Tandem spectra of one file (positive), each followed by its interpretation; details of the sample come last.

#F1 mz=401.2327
169.1019=47 [C13H13+]
155.0862=45 [C12H11+]
145.1018=52 [C11H13+]
143.0861=53 [C11H11+]
133.1017=46 [C10H13+]
131.0862=73 [C10H11+]
129.0705=64 [C10H9+]
119.0862=55 [C9H11+]
117.0706=72 [C9H9+]
107.0863=78 [C8H11+]
107.0499=42 [C7H7O+]
105.0707=86 [C8H9+]
95.0864=65 [C7H11+]
95.0500=59 [C6H7O+]
93.0707=78 [C7H9+]
91.0551=88 [C7H7+]
81.0708=100 [C6H9+]
79.0551=79 [C6H7+]
ID: Likely formula C24H32O5 ([M+H]+, ion C24H33O5+). Estimated probability 0.98. Retention time: 5.0 min.

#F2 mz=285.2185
268.1916=41 [C15H26NO3+ (NH3 lost)]
226.1809=9 [C13H24NO2+ (C2H5NO lost)]
184.1339=5 [C10H18NO2+]
154.1232=30 [C9H16NO+]
144.1025=8 [C7H14NO2+]
137.0967=52 [C9H13O+]
136.1126=5 [C9H14N+]
132.1025=5 [C6H14NO2+]
119.0862=76 [C9H11+]
111.0812=7 [C7H11O+]
95.0864=23 [C7H11+]
95.0500=4 [C6H7O+]
91.0551=5 [C7H7+]
79.0552=100 [C6H7+]
ID: Likely formula C15H28N2O3 ([M+H]+, ion C15H29N2O3+). Estimated probability 0.84. Retention time: 4.8 min.

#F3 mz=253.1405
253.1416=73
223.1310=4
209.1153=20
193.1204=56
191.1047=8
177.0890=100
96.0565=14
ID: No annotation. Retention time: 4.9 min.

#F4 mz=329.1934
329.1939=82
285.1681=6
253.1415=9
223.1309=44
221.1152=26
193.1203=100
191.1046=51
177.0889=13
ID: No annotation. Retention time: 5.0 min.

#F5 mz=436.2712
383.2223=70 [C24H31O4+ (2 H2O + NH3 lost)]
365.2123=67 [C24H29O3+ (H9NO3 lost)]
169.1018=63 [C13H13+]
157.1017=59 [C12H13+]
155.0861=72 [C12H11+]
145.1017=49 [C11H13+]
143.0861=58 [C11H11+]
131.0862=100 [C10H11+]
129.0705=79 [C10H9+]
119.0863=47 [C9H11+]
117.0706=89 [C9H9+]
107.0863=94 [C8H11+]
105.0706=79 [C8H9+]
95.0864=67 [C7H11+]
93.0707=74 [C7H9+]
91.0550=76 [C7H7+]
81.0708=64 [C6H9+]
79.0551=86 [C6H7+]
ID: Likely formula C24H34O6 ([M+NH4]+, ion C24H38NO6+). Estimated probability 0.97. Retention time: 4.9 min.
Possible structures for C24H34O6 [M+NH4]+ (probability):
Bamemacrolactin E, CC1CCCC=CC=CC(O)CC(O)C(O)C=CC=CC(O)CC=CC=CC(=O)O1 17%
Macrolactin X, CC1CCCC(O)C=CC2OC2CC(O)CC=CC=CC(O)CC=CC=CC(=O)O1 4%
none of these 79%

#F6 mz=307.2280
213.1646=73 [C16H21+ (C3H10O3 lost)]
173.1332=47 [C13H17+]
171.1174=41
159.1175=35 [C12H15+]
157.1018=44 [C12H13+]
145.1018=56 [C11H13+]
141.0916=36 [C8H13O2+]
135.1174=33 [C10H15+]
133.1018=41 [C10H13+]
131.0862=76 [C10H11+]
123.0811=51 [C8H11O+]
119.0863=42 [C9H11+]
105.0707=43 [C8H9+]
95.0864=94 [C7H11+]
93.0707=100 [C7H9+]
85.0657=72 [C5H9O+]
83.0500=42 [C5H7O+]
81.0708=54 [C6H9+]
ID: Likely formula C19H30O3 ([M+H]+, ion C19H31O3+). Estimated probability 0.85. Retention time: 4.9 min.
Possible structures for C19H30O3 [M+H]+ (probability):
Oxandrolone, CC12COC(=O)CC1CCC1C2CCC2(C)C1CCC2(C)O 16%
CC12CCC3C(CC(O)C4CCC(O)CC43C)C1CC(=O)C2 6%
CC(=O)CC(O)CC(O)CCC1C(C)C=CC2=CCCCC21 6%
CC12CC(O)C3C(CCC4CC(O)CCC43C)C1CCC2=O 5%
CC(=O)CCCC(O)CCC1C(C)C=CC2=CC(O)CCC21 4%
none of these 63%

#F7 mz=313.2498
268.1917=71 [C15H26NO3+ (C2H7N lost)]
226.1809=9 [C13H24NO2+ (C4H9NO lost)]
184.1339=6 [C10H18NO2+]
184.0961=6
183.0925=4
154.1232=34 [C9H16NO+]
144.1025=9 [C7H14NO2+]
137.0967=73 [C9H13O+]
132.1025=6 [C6H14NO2+]
119.0862=98 [C9H11+]
111.0812=6 [C7H11O+]
95.0864=21 [C7H11+]
91.0551=5 [C7H7+]
79.0551=100 [C6H7+]
ID: Composition C17H33N2O3+; not identified further. Another ion of the same compound would help confirm this. Estimated probability 0.93. Retention time: 4.8 min.

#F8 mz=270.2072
270.2072=46 [precursor]
252.1966=26 [C15H26NO2+ (H2O lost)]
182.1183=5 [C10H16NO2+ (C5H12O lost)]
156.1389=100 [C9H18NO+]
140.1075=13 [C8H14NO+]
139.1122=8 [C9H15O+]
138.1282=23 [C9H16N+]
132.1025=6 [C6H14NO2+]
121.1018=11 [C9H13+]
97.0656=4 [C6H9O+]
93.0707=6 [C7H9+]
81.0708=18 [C6H9+]
ID: Composition C15H28NO3+; not identified further. Estimated probability 1.00. Retention time: 5.0 min.

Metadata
Listed for the study as a whole: Epicoccum, Bacillus
Instrument: Q Exactive
Preparation in this study: Crude extracts of 1 L cultures grown for 1 week; analysed on a Q Exactive mass spectrometer.
Study design: Crude extracts of fungal and bacterial strains isolated from citrus trees under high citrus greening (HLB) pressure were profiled by LC-MS. All strains inhibited Liberibacter crescens in vitro. The design has no replicated comparison groups.
Run details: material: crude extract of culture; time: 1 week
Title: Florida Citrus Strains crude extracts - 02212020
